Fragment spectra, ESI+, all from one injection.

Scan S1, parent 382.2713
44.0501;7
60.0448;11 = C2H6NO+
69.0700;10
81.0698;12 = C6H9+
83.0854;14
95.0853;16 = C7H11+
97.1007;11
109.1009;7
266.2823;100
284.2929;54 = C18H38NO+ (loss of H3PO4)
Best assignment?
Tentative: SPBP 18:0;O2 (C18H40NO5P, [M+H]+). The places of the oxygens and of any double bond are not determined.

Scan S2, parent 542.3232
86.0964;19 = C5H12N+
146.9811;64 = C2H5NaO4P+
337.2726;17
359.2539;6
483.2476;100 = C23H41NaO7P+ (loss of C3H9N)
484.2502;8
542.3214;69 = C26H50NNaO7P+ (precursor)
What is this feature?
C26H50NNaO7P+; most likely C26H50NO7P as [M+Na]+. No structure assigned. Confidence 0.96.

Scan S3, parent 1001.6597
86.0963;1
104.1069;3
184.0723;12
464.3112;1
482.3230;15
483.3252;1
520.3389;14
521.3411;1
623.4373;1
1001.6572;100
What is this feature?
No confident match or formula.

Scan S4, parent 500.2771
120.9659;48
145.9972;6 = C2H6NNaO3P+
164.0076;81 = C2H8NNaO4P+
337.2720;64
338.2765;4
359.2541;17 = C21H36NaO3+
457.2314;100 = C21H39NaO7P+ (loss of C2H5N)
458.2333;7
500.2737;40 = C23H44NNaO7P+ (precursor)
What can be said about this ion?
[M+Na]+ of LPE 18:2, C23H44NO7P. Confidence 0.91.

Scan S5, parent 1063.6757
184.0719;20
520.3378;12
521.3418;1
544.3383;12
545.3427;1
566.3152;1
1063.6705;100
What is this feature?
Unassigned.

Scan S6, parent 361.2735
57.0339;46 = C3H5O+
67.0546;100 = C5H7+
69.0700;54 = C5H9+
79.0543;70 = C6H7+
81.0700;96 = C6H9+
91.0541;73 = C7H7+
93.0698;85 = C7H9+
95.0856;71 = C7H11+
105.0698;53 = C8H9+
119.0855;68 = C9H11+
Best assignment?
The ion is C23H37O3+. Confidence 1.00.

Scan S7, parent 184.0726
45.0343;13 = C2H5O+
60.0813;20 = C3H10N+
71.0733;16
86.0967;100 = C5H12N+ (loss of H3PO4)
98.9842;28 = H4O4P+ (loss of C5H11N)
104.1069;7 = C5H14NO+ (loss of HPO3)
124.9995;87 = C2H6O4P+ (loss of C3H9N)
166.0621;7 = C5H13NO3P+ (loss of H2O)
184.0726;17 = C5H15NO4P+ (precursor)
Which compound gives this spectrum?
The ion is C5H15NO4P+. Confidence 1.00.

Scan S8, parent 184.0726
45.0342;16 = C2H5O+
60.0812;21 = C3H10N+
71.0735;13
86.0966;100 = C5H12N+ (loss of H3PO4)
98.9841;30 = H4O4P+ (loss of C5H11N)
104.1068;7 = C5H14NO+ (loss of HPO3)
124.9996;95 = C2H6O4P+ (loss of C3H9N)
166.0620;8 = C5H13NO3P+ (loss of H2O)
184.0726;12 = C5H15NO4P+ (precursor)
Identity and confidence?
The ion is C5H15NO4P+. Confidence 1.00.

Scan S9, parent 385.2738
67.0545;100 = C5H7+
79.0542;73 = C6H7+
81.0699;69 = C6H9+
91.0540;77 = C7H7+
93.0697;88 = C7H9+
95.0855;55 = C7H11+
105.0697;45 = C8H9+
107.0851;39 = C8H11+
119.0852;45 = C9H11+
131.0851;35 = C10H11+
Best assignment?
The ion is C25H37O3+. Confidence 0.99.

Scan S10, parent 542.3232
86.0969;22 = C5H12N+
104.1071;6 = C5H14NO+
146.9811;69 = C2H5NaO4P+
184.0719;14
337.2718;21
359.2549;6
483.2470;100 = C23H41NaO7P+ (loss of C3H9N)
484.2498;8
542.3212;75 = C26H50NNaO7P+ (precursor)
Which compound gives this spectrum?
C26H50NNaO7P+; most likely C26H50NO7P as [M+Na]+. No structure assigned. Likely class: Glycerophospholipids. Confidence 0.96.

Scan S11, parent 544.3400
104.1070;36 = C5H14NO+
184.0728;100 = C5H15NO4P+
526.3277;5 = C28H49NO6P+ (loss of H2O)
544.3391;31 = C28H51NO7P+ (precursor)
What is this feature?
Level 3: LPC 20:4 | C28H50NO7P | [M+H]+.

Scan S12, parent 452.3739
60.0812;16 = C3H10N+
69.0699;8 = C5H9+
83.0855;6 = C6H11+
85.0283;69 = C4H5O2+
97.1010;6 = C7H13+
452.3720;100 = C27H50NO4+ (precursor)
What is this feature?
acylcarnitine; CAR 20:2; C27H49NO4; [M+H]+.

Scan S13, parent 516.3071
86.0963;14 = C5H12N+
103.0385;5
104.1071;93 = C5H14NO+
146.9801;10 = C2H5NaO4P+
457.2304;100 = C21H39NaO7P+ (loss of C3H9N)
458.2395;7
516.3064;39 = C24H48NNaO7P+ (precursor)
What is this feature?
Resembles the [M+Na]+ spectrum of LPC 18:0 (m/z 546.3530); the precursor differs by -C2H6. Formula C24H48NO7P, [M+Na]+.

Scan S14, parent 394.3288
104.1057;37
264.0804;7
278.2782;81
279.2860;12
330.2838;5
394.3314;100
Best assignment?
Not annotated.

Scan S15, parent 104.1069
45.0341;52 = C2H5O+ (loss of C3H9N)
45.0578;18
58.0655;18 = C3H8N+ dimethyliminium
59.0735;16
60.0814;100 = C3H10N+ protonated trimethylamine
104.1073;32 = C5H14NO+ (precursor)
Annotation?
[M]+ of Choline (C5H14NO); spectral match. OCC[N+](C)(C)C.

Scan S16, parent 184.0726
45.0340;14 = C2H5O+
60.0811;20 = C3H10N+
71.0731;9
86.0961;100 = C5H12N+ (loss of H3PO4)
98.9839;29 = H4O4P+ (loss of C5H11N)
104.1061;6 = C5H14NO+ (loss of HPO3)
124.9991;75 = C2H6O4P+ (loss of C3H9N)
166.0621;6 = C5H13NO3P+ (loss of H2O)
184.0716;13 = C5H15NO4P+ (precursor)
What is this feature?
The ion is C5H15NO4P+. Confidence 1.00.

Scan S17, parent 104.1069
44.0501;19 = C2H6N+ (loss of C3H8O)
45.0338;44 = C2H5O+ (loss of C3H9N)
45.0579;6
58.0656;23 = C3H8N+ dimethyliminium
60.0810;100 = C3H10N+ protonated trimethylamine
104.1051;21
Best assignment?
Choline, C5H14NO, [M]+, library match (level 2). SMILES C[N+](C)(C)CCO.

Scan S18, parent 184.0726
45.0349;12 = C2H5O+
60.0816;26 = C3H10N+
71.0736;9
86.0969;100 = C5H12N+ (loss of H3PO4)
98.9844;25 = H4O4P+ (loss of C5H11N)
104.1074;6 = C5H14NO+ (loss of HPO3)
125.0000;77 = C2H6O4P+ (loss of C3H9N)
184.0733;9 = C5H15NO4P+ (precursor)
Annotation?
The ion is C5H15NO4P+. Confidence 1.00.

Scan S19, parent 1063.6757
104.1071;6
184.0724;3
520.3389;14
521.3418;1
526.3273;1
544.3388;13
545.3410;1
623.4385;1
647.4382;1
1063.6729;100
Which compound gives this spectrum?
Unassigned.

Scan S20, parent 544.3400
86.0967;6 = C5H12N+
104.1075;93 = C5H14NO+
184.0733;100 = C5H15NO4P+
526.3290;13 = C28H49NO6P+ (loss of H2O)
544.3403;69 = C28H51NO7P+ (precursor)
What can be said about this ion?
Fragments are those of a lysophosphatidylcholine. Mass fits LPC 20:4, C28H50NO7P, as [M+H]+.

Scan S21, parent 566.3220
86.0968;10 = C5H12N+
104.1074;100 = C5H14NO+
146.9813;5 = C2H5NaO4P+
507.2475;92 = C25H41NaO7P+ (loss of C3H9N)
508.2494;7
566.3207;42 = C28H50NNaO7P+ (precursor)
Which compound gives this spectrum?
The ion is C28H50NNaO7P+. Likely class: Glycerophospholipids. Confidence 0.99.

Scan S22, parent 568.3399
86.0965;7 = C5H12N+
104.1072;100 = C5H14NO+
184.0729;97 = C5H15NO4P+
550.3282;12 = C30H49NO6P+ (loss of H2O)
568.3396;78 = C30H51NO7P+ (precursor)
Which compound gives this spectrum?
[M+H]+ of LPC 22:6, C30H50NO7P (rule-based lipid annotation).

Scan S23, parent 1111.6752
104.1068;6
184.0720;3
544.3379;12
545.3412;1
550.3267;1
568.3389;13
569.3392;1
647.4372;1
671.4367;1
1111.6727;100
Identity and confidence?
No annotation.

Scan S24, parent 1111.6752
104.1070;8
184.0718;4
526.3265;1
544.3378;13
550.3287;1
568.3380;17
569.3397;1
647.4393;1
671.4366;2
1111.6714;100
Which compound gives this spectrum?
No confident match or formula.

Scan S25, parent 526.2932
44.0504;100 = C2H6N+
62.0605;28 = C2H8NO+
93.0696;5 = C7H9+
354.2778;5
385.2730;42 = C25H37O3+
What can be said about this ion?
Level 3: LPE 22:6 | C27H44NO7P | [M+H]+.

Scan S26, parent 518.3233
86.0966;25 = C5H12N+
146.9815;75 = C2H5NaO4P+
313.2728;34 = C19H37O3+
459.2481;100 = C21H41NaO7P+ (loss of C3H9N)
460.2506;6
518.3214;55 = C24H50NNaO7P+ (precursor)
Best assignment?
The ion is C24H50NNaO7P+. Confidence 1.00.

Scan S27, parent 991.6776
184.0729;21 = C5H15NO4P+
496.3398;29
497.3422;2
991.6749;100 = C48H101N2O14P2+ (precursor)
Identity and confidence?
The ion is C48H101N2O14P2+. Confidence 0.98.

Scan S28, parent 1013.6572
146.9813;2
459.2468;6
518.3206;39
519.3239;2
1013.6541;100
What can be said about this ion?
The ion is C48H100N2NaO14P2+. Likely class: Glycerophospholipids. Confidence 0.99.

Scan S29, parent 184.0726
45.0343;14 = C2H5O+
60.0811;20 = C3H10N+
71.0733;11
86.0967;100 = C5H12N+ (loss of H3PO4)
98.9841;28 = H4O4P+ (loss of C5H11N)
104.1066;7 = C5H14NO+ (loss of HPO3)
124.9997;87 = C2H6O4P+ (loss of C3H9N)
166.0621;6 = C5H13NO3P+ (loss of H2O)
184.0727;15 = C5H15NO4P+ (precursor)
What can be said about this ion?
The ion is C5H15NO4P+. Confidence 1.00.

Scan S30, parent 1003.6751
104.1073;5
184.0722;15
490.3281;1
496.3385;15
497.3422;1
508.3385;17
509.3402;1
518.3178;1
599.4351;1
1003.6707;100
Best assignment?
Unassigned.

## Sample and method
Species: Homo sapiens
Acquired on: 6545 Q-TOF LC/MS
Study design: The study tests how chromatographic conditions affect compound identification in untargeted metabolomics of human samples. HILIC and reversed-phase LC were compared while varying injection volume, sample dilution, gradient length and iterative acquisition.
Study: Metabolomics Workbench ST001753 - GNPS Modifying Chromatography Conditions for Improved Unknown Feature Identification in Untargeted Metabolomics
